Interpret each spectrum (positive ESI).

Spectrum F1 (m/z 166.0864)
abundant (above 30% of base peak): [120.0807 [C8H10N+ (loss of CH2O2)] / 166.0858 [precursor]]
less abundant (5-30%): [84.9592 / 121.0851 / 125.9859 / 162.0050]
low abundance (below 5%): [103.0569 / 124.0898 / 143.9820 / 149.0456]
Identity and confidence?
Composition C9H12NO2+; not identified further. Elutes at 1.0 min.
Chance of each structure: Cinnamic acid, O=C(O)C=Cc1ccccc1 as [M+NH4]+, p=0.30; Phenylalanine, NC(Cc1ccccc1)C(=O)O as [M+H]+, p=0.03; not listed, p=0.67

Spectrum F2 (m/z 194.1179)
abundant (above 30% of base peak): [194.1169 [precursor]]
less abundant (5-30%): [135.0439 [C8H7O2+ (loss of C3H9N)] / 145.9881]
low abundance (below 5%): [154.9414]
Annotation?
Composition C11H16NO2+; not identified further. Elutes at 6.7 min.

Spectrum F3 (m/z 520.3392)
abundant (above 30% of base peak): [184.0738 / 520.3356 [precursor]]
less abundant (5-30%): [104.1055 [C5H14NO+] / 185.0612 / 283.8597 / 337.2451 / 388.9230 / 430.9841 / 436.9568 / 451.9732 / 458.2380 / 462.5175 / 502.3320 / 502.8040 / 503.1981 / 503.3373 / 503.7593]
low abundance (below 5%): [166.0610 [C5H13NO3P+] / 208.9359 / 245.1038 / 321.9817 / 339.2184 / 377.9999 / 384.8653 / 401.1823 / 405.2167 / 409.2014 / 415.9514 / 444.3984 / 460.9598 / 476.8754 / 476.9969 / 481.0699 / 500.8293 / 517.7797]
Best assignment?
Lipid: LPC 18:2 (C26H50NO7P, [M+H]+). Double-bond position and branching are not determined. Elutes at 4.2 min.

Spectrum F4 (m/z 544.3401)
abundant (above 30% of base peak): [184.0728 [C5H15NO4P+] / 544.3400 [precursor]]
less abundant (5-30%): [104.1065 [C5H14NO+] / 125.0017 / 498.4842 / 507.5027 / 526.3293 [C28H49NO6P+ (loss of H2O)] / 542.3292]
low abundance (below 5%): [79.0229 / 86.0993 / 98.9741 / 108.8801 / 116.0187 / 181.0316 / 185.0853 / 186.0720 / 247.9323 / 272.9167 / 346.8828 / 348.9745 / 364.8852 / 424.9344 / 442.4849 / 451.9094 / 452.9423 / 456.8473 / 465.0982 / 468.0199 / 483.2465 / 491.0181 / 509.9900 / 518.9757 / 526.2783 / 526.9684 / 541.3148 / 542.1673]
What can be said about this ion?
[M+H]+ of LPC 20:4, C28H50NO7P (rule-based lipid annotation). Elutes at 4.2 min.

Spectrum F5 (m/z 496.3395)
abundant (above 30% of base peak): [184.0729 [C5H15NO4P+] / 496.3387 [precursor]]
less abundant (5-30%): [104.1061 [C5H14NO+] / 124.9989 [C2H6O4P+]]
low abundance (below 5%): [160.9026 / 176.9821 / 185.0723 / 252.8720 / 277.9452 / 295.0565 / 309.8946 / 313.2711 [C19H37O3+ (loss of C5H14NO4P)] / 331.1447 / 337.0094 / 340.8419 / 367.0250 / 373.0170 / 396.8159 / 397.9737 / 401.8501 / 421.8293 / 437.8612 / 466.5281 / 478.2304]
What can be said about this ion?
LPC 16:0, C24H50NO7P, [M+H]+; lysophosphatidylcholine by its class-specific fragments. Branching and the place of the chain on the backbone are not determined. Elutes at 4.4 min.

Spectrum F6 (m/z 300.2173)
abundant (above 30% of base peak): [128.0709 [C6H10NO2+ (loss of C10H20O2)] / 300.2162 [precursor]]
less abundant (5-30%): [142.0866 [C7H12NO2+ (loss of C9H18O2)] / 188.0921 [C8H14NO4+ (loss of C8H16)]]
low abundance (below 5%): [129.0734 / 143.0895 / 189.0940 / 254.2112 [C15H28NO2+ (loss of CH2O2)] / 255.2173]
Annotation?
Likely formula C16H29NO4 ([M+H]+, ion C16H30NO4+). Elutes at 2.8 min.
Chance of each structure for C16H29NO4 [M+H]+: 4-(2-ethylhexoxy)-4-oxo-2-pyrrolidin-1-ylbutanoic acid, CCCCC(CC)COC(=O)CC(C(=O)O)N1CCCC1, p=0.22; CCCCC(CC)COC(=O)CCN1CCCC1C(=O)O (in silico), p=0.08; not listed, p=0.70

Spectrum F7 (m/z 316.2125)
abundant (above 30% of base peak): [144.0661 [C6H10NO3+ (loss of C10H20O2)] / 316.2115 [precursor]]
less abundant (5-30%): [204.0857 [C8H14NO5+ (loss of C8H16)]]
low abundance (below 5%): [145.0665 / 158.0848 / 270.2061 [C15H28NO3+ (loss of CH2O2)]]
Which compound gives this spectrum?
Likely formula C16H29NO5 ([M+H]+, ion C16H30NO5+). Elutes at 2.7 min.

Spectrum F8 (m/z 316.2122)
abundant (above 30% of base peak): [144.0660 [C6H10NO3+ (loss of C10H20O2)] / 316.2126 [precursor]]
less abundant (5-30%): [158.0814 [C7H12NO3+ (loss of C9H18O2)] / 204.0872 [C8H14NO5+ (loss of C8H16)]]
low abundance (below 5%): [116.0718 / 145.0700 / 270.2061 [C15H28NO3+ (loss of CH2O2)]]
Best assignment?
Likely formula C16H29NO5 ([M+H]+, ion C16H30NO5+). Elutes at 2.7 min.

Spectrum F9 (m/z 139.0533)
abundant (above 30% of base peak): [79.0216 [C2H7OS+ (loss of CH4N2O)]]
less abundant (5-30%): [80.9468]
low abundance (below 5%): [139.0525 [precursor]]
Identity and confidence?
Likely formula C3H10N2O2S ([M+H]+, ion C3H11N2O2S+). Elutes at 0.3 min.

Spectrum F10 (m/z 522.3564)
abundant (above 30% of base peak): [184.0743 [C12H10NO+] / 522.3524 [precursor]]
less abundant (5-30%): [104.1076 [C5H14NO+] / 314.9976 / 325.0840 / 339.2878 [C21H39O3+ (loss of C5H14NO4P)] / 394.9240 / 425.8521 / 508.4854]
low abundance (below 5%): [86.0993 / 99.9883 / 173.0223 / 185.0759 / 196.9397 / 219.9052 / 220.8510 / 232.9189 / 237.0929 / 256.9705 / 299.9866 / 324.9030 / 328.9608 / 343.8144 / 381.1950 / 386.4766 / 414.9554 / 441.1949 / 442.4776 / 451.2898 / 456.9339 / 475.2055 / 481.0179 / 486.5500 / 504.3389 / 517.5061 / 519.1484]
What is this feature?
Level 3: LPC 18:1 | C26H52NO7P | [M+H]+. Elutes at 4.7 min.

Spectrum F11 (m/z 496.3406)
abundant (above 30% of base peak): [184.0746 [C12H10NO+] / 496.3405 [precursor]]
less abundant (5-30%): [104.1052]
low abundance (below 5%): [86.0957 [C5H12N+] / 240.1085 / 447.7802]
Best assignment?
lysophosphatidylcholine; LPC 16:0; C24H50NO7P; [M+H]+. Elutes at 4.5 min.

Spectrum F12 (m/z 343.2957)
abundant (above 30% of base peak): [240.2318 [C15H30NO+ (loss of C4H9NO2)] / 343.2961 [precursor]]
less abundant (5-30%): [95.0842 [C7H11+] / 105.0338 [C7H5O+] / 141.0475 / 149.0476 / 152.9623 / 153.8931 / 157.9875 / 159.0846 / 163.0683 / 179.9750 / 180.9141 / 187.0291 / 216.9281 / 229.9508 / 241.1911 [C13H25N2O2+ (loss of C6H14O)] / 241.2395 / 261.0728 / 274.8792 / 280.8764 / 284.9232 / 292.1957 / 299.8329 / 310.0622 / 310.9729 / 315.0990 / 323.0215 / 325.1519 / 325.2581]
low abundance (below 5%): [281.3277]
What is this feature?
Composition C19H39N2O3+; not identified further. Elutes at 3.1 min.

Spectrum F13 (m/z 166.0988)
abundant (above 30% of base peak): [124.0869 [C6H10N3+ (loss of C2H2O)] / 125.0835 / 166.0977 [precursor]]
less abundant (5-30%): [123.0912 [C7H11N2+ (loss of HNCO)] / 148.0849 / 150.0861]
low abundance (below 5%): [126.1045]
Which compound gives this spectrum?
Likely formula C8H11N3O ([M+H]+, ion C8H12N3O+). Likely class: Organonitrogen compounds. Elutes at 14.6 min.
Chance of each structure for C8H11N3O [M+H]+: N-(4,6-dimethylpyrimidin-2-yl)acetamide, CC(=O)Nc1nc(C)cc(C)n1, p=0.05; N-(2,5-dimethylpyrimidin-4-yl)acetamide, CC(=O)Nc1nc(C)ncc1C (in silico), p=0.05; not listed, p=0.90

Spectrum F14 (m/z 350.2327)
abundant (above 30% of base peak): [132.0803 [C9H10N+] / 192.1021 [C11H14NO2+ (loss of C9H18O2)] / 350.2336 [precursor]]
less abundant (5-30%): [178.0894 / 179.0931 [C10H13NO2+•] / 193.1059 / 238.1077 [C12H16NO4+ (loss of C8H16)] / 304.2253 [C19H30NO2+ (loss of CH2O2)]]
low abundance (below 5%): [130.0648 [C9H8N+] / 135.0023 / 135.1190 / 149.0114 / 150.0906 [C9H12NO+] / 174.0520 / 174.0876 / 175.0973 / 176.9691 / 180.9828 / 205.0522 / 224.0322 / 230.8524 / 235.0944 [C13H15O4+ (loss of C7H17N)] / 238.7437 / 242.0078 / 249.0926 / 250.1835 / 287.0147 / 297.0721 / 298.0864 / 303.0789 / 305.2285 / 309.1415 / 314.1291 / 316.1046 / 320.0569 / 324.9084]
What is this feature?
Composition C20H32NO4+; not identified further. Elutes at 3.1 min.
Chance of each structure for C20H31NO4 [M+H]+: CC(C)(C)OC(=O)CCNC(Cc1ccccc1)C(=O)OC(C)(C)C, p=0.14; not listed, p=0.86

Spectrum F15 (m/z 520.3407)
abundant (above 30% of base peak): [104.1065 [C5H14NO+] / 184.0742 [C12H10NO+] / 520.3403 [precursor]]
less abundant (5-30%): [105.1089 / 185.0707 / 498.5034 / 502.3057 [C26H47O7P+•] / 510.0159]
low abundance (below 5%): [86.0975 / 115.9597 / 124.9983 [C2H6O4P+] / 126.0056 / 140.9957 / 166.0651 [C12H8N+] / 184.0376 / 195.9725 / 236.9758 / 247.0353 [C9H12O6P+] / 284.7877 / 313.1700 / 324.8836 / 336.9085 / 343.8133 / 344.8074 / 346.9661 / 347.0690 / 365.2602 / 386.9481 / 415.1771 / 416.7742 / 443.2717 / 446.8639 / 452.7566 / 460.7275 / 498.7189 / 499.0078]
Which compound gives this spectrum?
Lipid: LPC 18:2 (C26H50NO7P, [M+H]+). Double-bond position and branching are not determined. Elutes at 4.2 min.

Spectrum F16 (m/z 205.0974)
abundant (above 30% of base peak): [188.0705 [C11H10NO2+ (loss of NH3)] / 205.0970 [precursor]]
less abundant (5-30%): [118.0656 [C8H8N+ (loss of C3H5NO2)] / 144.0810 [C10H10N+ (loss of CH3NO2)] / 146.0593 [C9H8NO+ (loss of C2H5NO)] / 159.0922 [C10H11N2+ (loss of CH2O2)] / 189.0741]
What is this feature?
[M+H]+ of Tryptophan (C11H12N2O2); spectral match. NC(Cc1c[nH]c2ccccc12)C(=O)O The isomer O=C(O)CNCc1c[nH]c2ccccc12 fits about as well. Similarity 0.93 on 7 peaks. Elutes at 1.8 min.

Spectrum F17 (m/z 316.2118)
abundant (above 30% of base peak): [144.0657 [C6H10NO3+ (loss of C10H20O2)] / 316.2122 [precursor]]
less abundant (5-30%): [145.0675 / 158.0811 [C7H12NO3+ (loss of C9H18O2)] / 204.0873 [C8H14NO5+ (loss of C8H16)] / 270.2049 [C15H28NO3+ (loss of CH2O2)]]
low abundance (below 5%): [116.0708 [C5H10NO2+] / 140.0700 [C7H10NO2+ (loss of C9H20O3)]]
What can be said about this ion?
Likely formula C16H29NO5 ([M+H]+, ion C16H30NO5+). Likely class: Carboxylic acids and derivatives. Elutes at 2.6 min.

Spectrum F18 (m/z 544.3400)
abundant (above 30% of base peak): [184.0729 [C5H15NO4P+] / 544.3411 [precursor]]
less abundant (5-30%): [104.1080 / 498.9985 / 507.4990 / 509.9987]
low abundance (below 5%): [124.9991 [C2H6O4P+] / 131.0903 / 184.0477 / 253.0052 / 258.1101 / 280.9834 / 322.0138 / 331.8948 / 350.9864 / 370.0664 / 415.1175 / 431.3833 / 437.0945 / 441.0688 / 448.0941 / 450.5475 / 450.7435 / 456.4623 / 459.0551 / 467.7245 / 483.2463 / 485.8150 / 507.9954 / 510.4998 / 519.0065 / 523.6900 / 525.1958 / 526.3306 [C28H49NO6P+ (loss of H2O)] / 538.4626 / 542.3151]
What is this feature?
Fragments are those of a lysophosphatidylcholine. Mass fits LPC 20:4, C28H50NO7P, as [M+H]+. Double-bond position and branching are not determined. Elutes at 4.2 min.

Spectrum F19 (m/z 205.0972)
abundant (above 30% of base peak): [188.0711 [C11H10NO2+ (loss of NH3)]]
less abundant (5-30%): [118.0658 [C8H8N+ (loss of C3H5NO2)] / 144.0793 [C10H10N+ (loss of CH3NO2)] / 146.0608 / 159.0917 [C10H11N2+ (loss of CH2O2)] / 189.0751 / 205.0963 [precursor]]
Annotation?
[M+H]+ of Tryptophan (C11H12N2O2); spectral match. NC(Cc1c[nH]c2ccccc12)C(=O)O Ambiguous: O=C(O)CNCc1c[nH]c2ccccc12 fits too. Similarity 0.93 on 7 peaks. Elutes at 1.9 min.

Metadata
MS platform: maXis
Run type: pooled QC
Project: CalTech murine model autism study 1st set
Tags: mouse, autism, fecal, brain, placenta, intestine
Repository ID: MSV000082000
